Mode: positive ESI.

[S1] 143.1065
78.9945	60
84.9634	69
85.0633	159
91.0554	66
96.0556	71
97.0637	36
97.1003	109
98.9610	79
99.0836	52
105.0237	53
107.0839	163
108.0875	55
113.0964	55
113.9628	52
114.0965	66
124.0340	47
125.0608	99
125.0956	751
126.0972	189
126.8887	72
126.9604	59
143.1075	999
Ion formula C8H15O2+; adduct and structure open. Confidence 0.98. RT = 125 s.
Structure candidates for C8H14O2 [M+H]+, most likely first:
- CCCC1CCCC(=O)O1, p=0.23
- 4,6-dimethyloxepan-2-one, CC1COC(=O)CC(C)C1, p=0.13
- 3,4-diethyloxolan-2-one, CCC1COC(=O)C1CC, p=0.07
- gamma-Octanolactone, CCCCC1CCC(=O)O1, p=0.03
- none of these, p=0.54
Assigned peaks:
- 97.1003: C7H13+
- 113.0964: C7H13O+
- 125.0956: C8H13O+
- 143.1075: C8H15O2+ precursor

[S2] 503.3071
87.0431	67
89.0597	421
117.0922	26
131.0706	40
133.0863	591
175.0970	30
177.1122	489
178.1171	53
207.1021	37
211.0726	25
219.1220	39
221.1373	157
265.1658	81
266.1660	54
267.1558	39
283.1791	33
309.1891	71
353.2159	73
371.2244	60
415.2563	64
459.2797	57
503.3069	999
C22H46O12, [M+H]+: undecaethylene glycol or an isomer (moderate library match). OCCOCCOCCOCCOCCOCCOCCOCCOCCOCCOCCO. RT = 191 s.
Assigned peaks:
- 87.0431: C4H7O2+
- 89.0597: C4H9O2+
- 131.0706: C6H11O3+
- 133.0863: C6H13O3+
- 175.0970: C8H15O4+
- 177.1122: C8H17O4+
- 221.1373: C10H21O5+
- 265.1658: C12H25O6+
- 503.3069: C22H47O12+ precursor

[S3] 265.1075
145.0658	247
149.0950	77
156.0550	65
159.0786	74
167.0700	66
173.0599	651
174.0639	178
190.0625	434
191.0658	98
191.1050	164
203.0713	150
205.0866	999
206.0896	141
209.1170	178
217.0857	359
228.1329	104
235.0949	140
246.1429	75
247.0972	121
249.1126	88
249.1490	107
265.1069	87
Ion formula C14H17O5+; adduct and structure open. Confidence 1.00. RT = 207 s.
Assigned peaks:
- 145.0658: C10H9O+
- 167.0700: C9H11O3+
- 173.0599: C11H9O2+
- 190.0625: C11H10O3+•
- 203.0713: C12H11O3+
- 205.0866: C12H13O3+
- 209.1170: C12H17O3+
- 217.0857: C13H13O3+
- 247.0972: C14H15O4+
- 265.1069: C14H17O5+ precursor

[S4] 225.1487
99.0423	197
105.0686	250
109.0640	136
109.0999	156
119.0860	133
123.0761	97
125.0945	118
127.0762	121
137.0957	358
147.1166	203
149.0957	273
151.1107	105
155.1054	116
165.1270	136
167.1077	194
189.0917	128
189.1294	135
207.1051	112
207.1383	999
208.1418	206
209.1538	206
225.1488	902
C13H21O3+; most likely C13H20O3 as [M+H]+. No structure assigned. Confidence 0.93. RT = 211 s.
Assigned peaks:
- 109.0640: C7H9O+
- 119.0860: C9H11+
- 127.0762: C7H11O2+
- 137.0957: C9H13O+
- 147.1166: C11H15+
- 149.0957: C10H13O+
- 165.1270: C11H17O+
- 167.1077: C10H15O2+
- 207.1383: C13H19O2+
- 225.1488: C13H21O3+ precursor

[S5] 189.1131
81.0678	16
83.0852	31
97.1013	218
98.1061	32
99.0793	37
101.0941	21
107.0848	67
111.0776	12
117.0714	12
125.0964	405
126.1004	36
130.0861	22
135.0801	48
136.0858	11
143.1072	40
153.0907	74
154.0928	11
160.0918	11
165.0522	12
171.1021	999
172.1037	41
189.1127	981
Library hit: Azelaic acid; C9H16O4; [M+H]+; C(CCCCCC(=O)O)CC(=O)O. Shorthand FA 9:1;O2. Regioisomers cannot be ruled out by MS2. RT = 212 s.
Assigned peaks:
- 83.0852: C6H11+
- 97.1013: C7H13+
- 107.0848: C8H11+
- 125.0964: C8H13O+
- 135.0801: C9H11O+
- 143.1072: C8H15O2+
- 153.0907: C9H13O2+
- 171.1021: C9H15O3+
- 189.1127: C9H17O4+ precursor

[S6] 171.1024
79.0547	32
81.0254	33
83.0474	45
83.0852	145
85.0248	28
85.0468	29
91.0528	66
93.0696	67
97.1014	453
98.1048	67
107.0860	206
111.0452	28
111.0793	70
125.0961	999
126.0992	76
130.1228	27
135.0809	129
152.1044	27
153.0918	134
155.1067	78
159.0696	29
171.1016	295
Ion formula C9H15O3+; adduct and structure open. Confidence 1.00. RT = 212 s.
Assigned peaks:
- 83.0852: C6H11+
- 93.0696: C7H9+
- 97.1014: C7H13+
- 107.0860: C8H11+
- 125.0961: C8H13O+
- 135.0809: C9H11O+
- 153.0918: C9H13O2+
- 171.1016: C9H15O3+ precursor

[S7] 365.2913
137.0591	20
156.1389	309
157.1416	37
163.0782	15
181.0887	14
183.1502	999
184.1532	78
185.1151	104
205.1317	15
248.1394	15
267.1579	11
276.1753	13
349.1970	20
Ion formula C20H37N4O2+; adduct and structure open. Confidence 0.97. RT = 218 s.
Assigned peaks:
- 156.1389: C9H18NO+
- 183.1502: C10H19N2O+

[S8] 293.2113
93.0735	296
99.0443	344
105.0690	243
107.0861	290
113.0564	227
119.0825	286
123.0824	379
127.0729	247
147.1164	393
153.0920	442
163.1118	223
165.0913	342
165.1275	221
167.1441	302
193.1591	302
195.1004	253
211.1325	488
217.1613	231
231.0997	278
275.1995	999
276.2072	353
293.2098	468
Ion formula C18H29O3+; adduct and structure open. Confidence 0.97. RT = 228 s.
Assigned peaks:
- 99.0443: C5H7O2+
- 105.0690: C8H9+
- 107.0861: C8H11+
- 147.1164: C11H15+
- 153.0920: C9H13O2+
- 163.1118: C11H15O+
- 165.0913: C10H13O2+
- 165.1275: C11H17O+
- 167.1441: C11H19O+
- 193.1591: C13H21O+
- 195.1004: C11H15O3+
- 211.1325: C12H19O3+
- 275.1995: C18H27O2+
- 276.2072: C18H28O2+•
- 293.2098: C18H29O3+ precursor

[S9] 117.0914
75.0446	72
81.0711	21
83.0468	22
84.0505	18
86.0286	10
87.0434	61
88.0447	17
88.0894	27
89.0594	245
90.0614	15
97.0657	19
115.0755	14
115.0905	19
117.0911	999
C6H13O2+; most likely C6H12O2 as [M+H]+. No structure assigned. Likely class: Fatty Acyls. Confidence 0.97. RT = 230 s.
Structure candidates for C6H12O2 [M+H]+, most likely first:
- hexanoate, CCCCCC(=O)O, p=0.37
- 4-Methylvaleric acid, CC(C)CCC(=O)O, p=0.07
- 2-Methylvaleric Acid, CCCC(C)C(=O)O, p=0.04
- 2,2-dimethylbutyric acid, CCC(C)(C)C(=O)O, p=0.03
- 2-ethylbutyric acid, CCC(CC)C(=O)O, p=0.03
- none of these, p=0.46
Assigned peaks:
- 75.0446: C3H7O2+
- 87.0434: C4H7O2+
- 89.0594: C4H9O2+
- 117.0911: C6H13O2+ precursor

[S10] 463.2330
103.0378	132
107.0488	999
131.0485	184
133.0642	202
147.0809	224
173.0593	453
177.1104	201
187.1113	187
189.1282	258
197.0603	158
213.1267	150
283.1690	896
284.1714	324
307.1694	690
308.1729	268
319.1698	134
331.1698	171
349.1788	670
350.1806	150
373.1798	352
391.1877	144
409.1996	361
C25H35O8+; most likely C25H34O8 as [M+H]+. No structure assigned. Confidence 0.97. RT = 235 s.
Structure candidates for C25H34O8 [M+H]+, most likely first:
- OCC1OC(OC(CCCCc2ccc(O)cc2)CCc2ccc(O)cc2)C(O)C(O)C1O, p=0.10
- none of these, p=0.90
Assigned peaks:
- 107.0488: C7H7O+
- 131.0485: C9H7O+
- 133.0642: C9H9O+
- 147.0809: C10H11O+
- 173.0593: C11H9O2+
- 187.1113: C13H15O+
- 189.1282: C13H17O+
- 197.0603: C13H9O2+
- 213.1267: C15H17O+
- 283.1690: C19H23O2+
- 319.1698: C22H23O2+
- 331.1698: C23H23O2+
- 349.1788: C23H25O3+
- 373.1798: C25H25O3+
- 409.1996: C25H29O5+

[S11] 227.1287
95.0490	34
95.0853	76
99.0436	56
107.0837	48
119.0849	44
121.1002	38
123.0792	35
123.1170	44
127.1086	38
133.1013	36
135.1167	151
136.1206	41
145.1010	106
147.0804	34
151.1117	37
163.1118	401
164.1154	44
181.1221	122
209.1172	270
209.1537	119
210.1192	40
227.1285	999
C12H19O4+; most likely C12H18O4 as [M+H]+. No structure assigned. Confidence 0.88. RT = 242 s.
Assigned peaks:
- 95.0490: C6H7O+
- 95.0853: C7H11+
- 99.0436: C5H7O2+
- 119.0849: C9H11+
- 121.1002: C9H13+
- 123.1170: C9H15+
- 133.1013: C10H13+
- 135.1167: C10H15+
- 145.1010: C11H13+
- 147.0804: C10H11O+
- 151.1117: C10H15O+
- 163.1118: C11H15O+
- 181.1221: C11H17O2+
- 209.1172: C12H17O3+
- 227.1285: C12H19O4+ precursor

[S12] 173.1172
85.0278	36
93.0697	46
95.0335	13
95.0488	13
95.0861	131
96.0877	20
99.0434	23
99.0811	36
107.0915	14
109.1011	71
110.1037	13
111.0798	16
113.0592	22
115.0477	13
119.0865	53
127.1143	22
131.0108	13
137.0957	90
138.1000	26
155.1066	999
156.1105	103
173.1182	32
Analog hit: delta-Decalactone | CCCCCC1CCCC(=O)O1 | [M+H]+ | delta +1.9793 | +O -CH2. That gives C9H16O3 ([M+H]+). The formula is firmer than the structure. RT = 247 s.
Assigned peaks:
- 93.0697: C7H9+
- 95.0488: C6H7O+
- 95.0861: C7H11+
- 99.0434: C5H7O2+
- 109.1011: C8H13+
- 111.0798: C7H11O+
- 137.0957: C9H13O+
- 155.1066: C9H15O2+
- 173.1182: C9H17O3+ precursor

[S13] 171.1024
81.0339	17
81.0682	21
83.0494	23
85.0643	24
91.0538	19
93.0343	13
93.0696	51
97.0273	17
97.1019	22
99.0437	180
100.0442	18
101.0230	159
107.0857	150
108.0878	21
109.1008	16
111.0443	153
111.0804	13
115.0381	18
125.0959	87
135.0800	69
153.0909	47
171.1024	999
Ion formula C9H15O3+; adduct and structure open. Confidence 1.00. RT = 265 s.
Assigned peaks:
- 81.0339: C5H5O+
- 83.0494: C5H7O+
- 85.0643: C5H9O+
- 91.0538: C7H7+
- 93.0343: C6H5O+
- 93.0696: C7H9+
- 97.1019: C7H13+
- 99.0437: C5H7O2+
- 101.0230: C4H5O3+
- 107.0857: C8H11+
- 109.1008: C8H13+
- 111.0443: C6H7O2+
- 111.0804: C7H11O+
- 115.0381: C5H7O3+
- 125.0959: C8H13O+
- 135.0800: C9H11O+
- 153.0909: C9H13O2+
- 171.1024: C9H15O3+ precursor

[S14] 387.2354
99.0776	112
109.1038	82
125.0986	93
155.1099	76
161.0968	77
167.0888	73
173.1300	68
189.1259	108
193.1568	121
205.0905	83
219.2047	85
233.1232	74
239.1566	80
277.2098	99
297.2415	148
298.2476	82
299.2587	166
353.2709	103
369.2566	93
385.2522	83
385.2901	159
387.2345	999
Not annotated. RT = 314 s

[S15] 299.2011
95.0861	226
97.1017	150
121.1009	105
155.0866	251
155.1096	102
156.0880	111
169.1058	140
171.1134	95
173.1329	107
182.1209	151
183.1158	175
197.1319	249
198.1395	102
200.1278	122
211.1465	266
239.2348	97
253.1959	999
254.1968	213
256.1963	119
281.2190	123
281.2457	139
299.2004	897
Ion formula C20H27O2+; adduct and structure open. Confidence 0.99. RT = 349 s.
Assigned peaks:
- 95.0861: C7H11+
- 97.1017: C7H13+
- 121.1009: C9H13+
- 155.0866: C12H11+
- 173.1329: C13H17+
- 183.1158: C14H15+
- 197.1319: C15H17+
- 198.1395: C15H18+•
- 253.1959: C19H25+
- 299.2004: C20H27O2+ precursor

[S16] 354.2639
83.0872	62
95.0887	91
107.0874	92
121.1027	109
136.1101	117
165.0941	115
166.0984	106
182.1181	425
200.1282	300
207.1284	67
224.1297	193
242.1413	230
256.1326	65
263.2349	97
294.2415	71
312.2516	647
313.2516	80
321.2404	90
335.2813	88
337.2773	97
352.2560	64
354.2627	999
Ion formula C20H36NO4+; adduct and structure open. Confidence 0.97. RT = 375 s.
Assigned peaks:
- 166.0984: C10H14O2+•
- 182.1181: C10H16NO2+
- 200.1282: C10H18NO3+
- 294.2415: C18H32NO2+
- 312.2516: C18H34NO3+
- 354.2627: C20H36NO4+ precursor

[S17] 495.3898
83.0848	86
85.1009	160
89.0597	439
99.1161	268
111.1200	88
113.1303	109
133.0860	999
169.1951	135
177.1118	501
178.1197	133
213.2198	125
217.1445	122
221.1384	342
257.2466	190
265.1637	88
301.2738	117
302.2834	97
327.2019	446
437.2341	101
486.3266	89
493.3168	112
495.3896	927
C26H55O8+; most likely C26H54O8 as [M+H]+. No structure assigned. Confidence 0.94. RT = 417 s.
Structure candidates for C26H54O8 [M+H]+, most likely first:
- Dodecylheptaglycol, CCCCCCCCCCCCOCCOCCOCCOCCOCCOCCOCCO, p=0.48
- none of these, p=0.52
Assigned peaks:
- 83.0848: C6H11+
- 85.1009: C6H13+
- 89.0597: C4H9O2+
- 99.1161: C7H15+
- 133.0860: C6H13O3+
- 169.1951: C12H25+
- 177.1118: C8H17O4+
- 217.1445: C11H21O4+
- 221.1384: C10H21O5+
- 257.2466: C16H33O2+
- 265.1637: C12H25O6+
- 301.2738: C18H37O3+
- 327.2019: C14H31O8+
- 495.3896: C26H55O8+ precursor

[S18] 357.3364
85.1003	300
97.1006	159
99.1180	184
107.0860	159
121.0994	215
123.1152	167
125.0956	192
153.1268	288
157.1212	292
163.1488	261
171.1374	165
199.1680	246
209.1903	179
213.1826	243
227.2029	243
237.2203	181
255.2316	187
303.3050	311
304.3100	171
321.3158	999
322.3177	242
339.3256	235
C22H45O3+; most likely C22H44O3 as [M+H]+. No structure assigned. Confidence 0.98. RT = 477 s.
Assigned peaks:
- 85.1003: C6H13+
- 97.1006: C7H13+
- 107.0860: C8H11+
- 125.0956: C8H13O+
- 153.1268: C10H17O+
- 163.1488: C12H19+
- 171.1374: C10H19O2+
- 199.1680: C12H23O2+
- 255.2316: C16H31O2+
- 303.3050: C22H39+
- 321.3158: C22H41O+
- 339.3256: C22H43O2+

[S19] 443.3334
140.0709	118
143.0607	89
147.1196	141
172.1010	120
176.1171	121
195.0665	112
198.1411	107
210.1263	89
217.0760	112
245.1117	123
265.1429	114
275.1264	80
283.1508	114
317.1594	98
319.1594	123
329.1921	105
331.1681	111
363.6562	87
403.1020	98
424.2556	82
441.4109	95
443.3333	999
Unassigned. RT = 579 s

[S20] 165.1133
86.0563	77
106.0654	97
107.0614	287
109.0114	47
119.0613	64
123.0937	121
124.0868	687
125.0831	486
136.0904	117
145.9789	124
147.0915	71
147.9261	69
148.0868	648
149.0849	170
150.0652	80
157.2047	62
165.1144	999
Ion formula C8H13N4+; adduct and structure open. Confidence 1.00. RT = 597 s.
Assigned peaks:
- 106.0654: C7H8N+
- 107.0614: C6H7N2+
- 119.0613: C7H7N2+
- 124.0868: C6H10N3+
- 125.0831: C5H9N4+
- 148.0868: C8H10N3+
- 165.1144: C8H13N4+ precursor

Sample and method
Listed for the study as a whole: Homo sapiens, environmental samples
Mass spectrometer: maXis
Preparation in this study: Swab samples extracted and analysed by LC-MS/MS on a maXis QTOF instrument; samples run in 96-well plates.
Material: house wall surface
Study: Amazon skin and environmental samples
MassIVE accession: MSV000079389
